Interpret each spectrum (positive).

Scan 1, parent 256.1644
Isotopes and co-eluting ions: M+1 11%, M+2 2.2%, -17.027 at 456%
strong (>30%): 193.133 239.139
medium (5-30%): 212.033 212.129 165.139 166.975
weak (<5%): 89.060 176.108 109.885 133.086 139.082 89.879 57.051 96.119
C12H22N3O3+; most likely C12H18N2O3 as [M+NH4]+. No structure assigned. Estimated probability 0.93. Retention 1.2 min. CE 35.

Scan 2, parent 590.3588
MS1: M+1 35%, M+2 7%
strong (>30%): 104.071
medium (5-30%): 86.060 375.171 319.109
Formula only (level 4): C33H44FN7O2, [M+H]+. Retention 1.4 min. CE 35.

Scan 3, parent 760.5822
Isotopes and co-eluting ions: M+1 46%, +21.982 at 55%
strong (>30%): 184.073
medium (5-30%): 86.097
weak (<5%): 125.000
phosphatidylcholine; PC 34:1; C42H82NO8P; [M+H]+. Retention 1.5 min. CE 35.

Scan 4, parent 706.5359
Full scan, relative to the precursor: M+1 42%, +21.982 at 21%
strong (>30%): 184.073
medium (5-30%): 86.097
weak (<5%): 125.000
Fragments are those of a phosphatidylcholine. Mass fits PC 30:0, C38H76NO8P, as [M+H]+. Retention 1.5 min. CE 35.

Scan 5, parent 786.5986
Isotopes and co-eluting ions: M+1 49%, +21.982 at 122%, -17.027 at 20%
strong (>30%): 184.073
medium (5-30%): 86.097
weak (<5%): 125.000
Fragments are those of a phosphatidylcholine. Mass fits PC 36:2, C44H84NO8P, as [M+H]+. Retention 1.5 min. CE 35.

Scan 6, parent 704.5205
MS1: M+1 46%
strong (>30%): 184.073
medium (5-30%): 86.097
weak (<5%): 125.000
Lipid: PC 30:1 (C38H74NO8P, [M+H]+). Retention 1.6 min. CE 35.

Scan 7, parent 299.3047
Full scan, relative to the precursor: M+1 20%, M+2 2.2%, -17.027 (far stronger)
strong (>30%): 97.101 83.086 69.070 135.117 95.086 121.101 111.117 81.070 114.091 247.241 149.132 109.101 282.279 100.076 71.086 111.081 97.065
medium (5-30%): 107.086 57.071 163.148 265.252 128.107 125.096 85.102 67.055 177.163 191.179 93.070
Level 3: related to FA 18:1 amide, with +H3N (+17.0265 Da). 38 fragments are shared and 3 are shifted. That gives C18H39N2O+. Most simply ammonia added, most simply the ammonium adduct of the same compound, position undetermined. Retention 1.6 min. CE 35.

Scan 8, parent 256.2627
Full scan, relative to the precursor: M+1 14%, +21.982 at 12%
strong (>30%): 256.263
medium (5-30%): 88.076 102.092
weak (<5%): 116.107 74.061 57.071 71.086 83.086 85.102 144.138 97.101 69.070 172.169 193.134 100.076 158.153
Palmitamide, C16H33NO, [M+H]+, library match (level 2). SMILES CCCCCCCCCCCCCCCC(N)=O Chain, branch and double-bond positions are not determined. Retention 1.6 min. CE 35.

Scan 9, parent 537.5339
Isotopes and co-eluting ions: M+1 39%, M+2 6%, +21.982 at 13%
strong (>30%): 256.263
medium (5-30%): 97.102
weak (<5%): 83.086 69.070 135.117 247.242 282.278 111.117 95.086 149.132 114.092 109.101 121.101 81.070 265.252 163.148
The ion is C34H69N2O2+. Estimated probability 0.90. Retention 1.6 min. CE 35.

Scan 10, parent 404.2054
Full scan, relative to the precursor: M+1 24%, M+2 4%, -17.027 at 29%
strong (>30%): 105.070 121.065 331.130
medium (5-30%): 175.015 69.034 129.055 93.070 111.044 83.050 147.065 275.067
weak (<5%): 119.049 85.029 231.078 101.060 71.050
C22H30NO6+; most likely C22H26O6 as [M+NH4]+. No structure assigned. Estimated probability 0.95. Retention 1.6 min. CE 35.
Chance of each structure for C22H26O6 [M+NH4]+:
  Cc1ccc(C2OC3COC(c4ccc(C)cc4)OC3C(C(O)CO)O2)cc1, p=47%
  Cc1ccc(C2OCC(C(O)C(O)C3COC(c4ccc(C)cc4)O3)O2)cc1, p=9%
  Cc1ccccc1C1OC2COC(c3ccccc3C)OC2C(C(O)CO)O1, p=4%
  Cc1ccc(C2OCC(C3OC(c4ccc(C)cc4)OC3C(O)CO)O2)cc1, p=3%
  not listed, p=37%

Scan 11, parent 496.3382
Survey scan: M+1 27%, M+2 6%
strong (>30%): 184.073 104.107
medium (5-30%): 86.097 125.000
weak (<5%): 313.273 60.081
Lipid: LPC 16:0 (C24H50NO7P, [M+H]+). Branching and the place of the chain on the backbone are not determined. Retention 1.7 min. CE 35.

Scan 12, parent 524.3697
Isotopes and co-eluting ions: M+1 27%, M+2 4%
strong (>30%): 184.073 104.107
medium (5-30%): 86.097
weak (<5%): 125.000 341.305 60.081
Level 3: LPC 18:0 | C26H54NO7P | [M+H]+. Retention 1.7 min. CE 35.

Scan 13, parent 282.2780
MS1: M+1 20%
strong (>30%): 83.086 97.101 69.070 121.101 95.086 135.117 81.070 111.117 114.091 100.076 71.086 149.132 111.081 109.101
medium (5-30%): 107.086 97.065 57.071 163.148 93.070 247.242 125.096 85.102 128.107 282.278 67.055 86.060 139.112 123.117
The ion is C18H36NO+. Class: Fatty Acyls. Estimated probability 1.00. Retention 1.9 min. CE 35.

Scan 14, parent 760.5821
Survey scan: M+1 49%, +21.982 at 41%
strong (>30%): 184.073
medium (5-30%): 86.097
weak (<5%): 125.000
[M+H]+ of PC 34:1, C42H82NO8P (rule-based lipid annotation). Retention 1.9 min. CE 35.

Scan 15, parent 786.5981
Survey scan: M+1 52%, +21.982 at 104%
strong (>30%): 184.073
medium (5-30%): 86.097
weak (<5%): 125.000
Lipid: PC 36:2 (C44H84NO8P, [M+H]+). Retention 1.9 min. CE 35.

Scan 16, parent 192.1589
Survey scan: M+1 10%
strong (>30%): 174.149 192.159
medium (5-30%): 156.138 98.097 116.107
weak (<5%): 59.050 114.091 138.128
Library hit: Triisopropanolamine; C9H21NO3; [M+H]+; CC(O)CN(CC(C)O)CC(C)O. Retention 2.0 min. CE 35.

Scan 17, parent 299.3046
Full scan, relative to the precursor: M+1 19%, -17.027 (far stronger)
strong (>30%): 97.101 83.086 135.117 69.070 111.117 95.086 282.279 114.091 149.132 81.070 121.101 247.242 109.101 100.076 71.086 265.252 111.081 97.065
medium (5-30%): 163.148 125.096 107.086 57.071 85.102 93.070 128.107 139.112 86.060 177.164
Level 3: related to FA 18:1 amide, with +H3N (+17.0265 Da). (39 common, 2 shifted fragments) Ion formula C18H39N2O+. Reads as ammonia added, most simply the ammonium adduct of the same compound. Retention 2.0 min. CE 35.

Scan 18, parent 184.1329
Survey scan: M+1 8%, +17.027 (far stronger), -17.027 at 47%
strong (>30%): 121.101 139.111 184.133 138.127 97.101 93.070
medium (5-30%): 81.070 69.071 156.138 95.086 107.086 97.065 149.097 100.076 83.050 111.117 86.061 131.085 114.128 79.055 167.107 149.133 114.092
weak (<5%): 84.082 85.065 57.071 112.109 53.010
The ion is C10H18NO2+. Estimated probability 1.00. Retention 2.1 min. CE 35.

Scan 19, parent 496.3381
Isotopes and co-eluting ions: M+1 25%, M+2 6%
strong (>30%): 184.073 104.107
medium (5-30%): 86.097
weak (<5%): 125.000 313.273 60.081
lysophosphatidylcholine; LPC 16:0; C24H50NO7P; [M+H]+. Retention 2.1 min. CE 35.

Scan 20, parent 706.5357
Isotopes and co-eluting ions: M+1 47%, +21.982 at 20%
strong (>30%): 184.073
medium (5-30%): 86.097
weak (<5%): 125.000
Level 3: PC 30:0 | C38H76NO8P | [M+H]+. Retention 2.1 min. CE 35.

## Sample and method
Source: Mus musculus
Instrument: Thermo Q Exactive Orbitrap
Genotype: wild type dam
Health: normal pregnancy (euglycemic)
Treatment: 13C-glucose infusion of dam for 3 hours
Time: embryonic day 15
Material: fetal brain
Study: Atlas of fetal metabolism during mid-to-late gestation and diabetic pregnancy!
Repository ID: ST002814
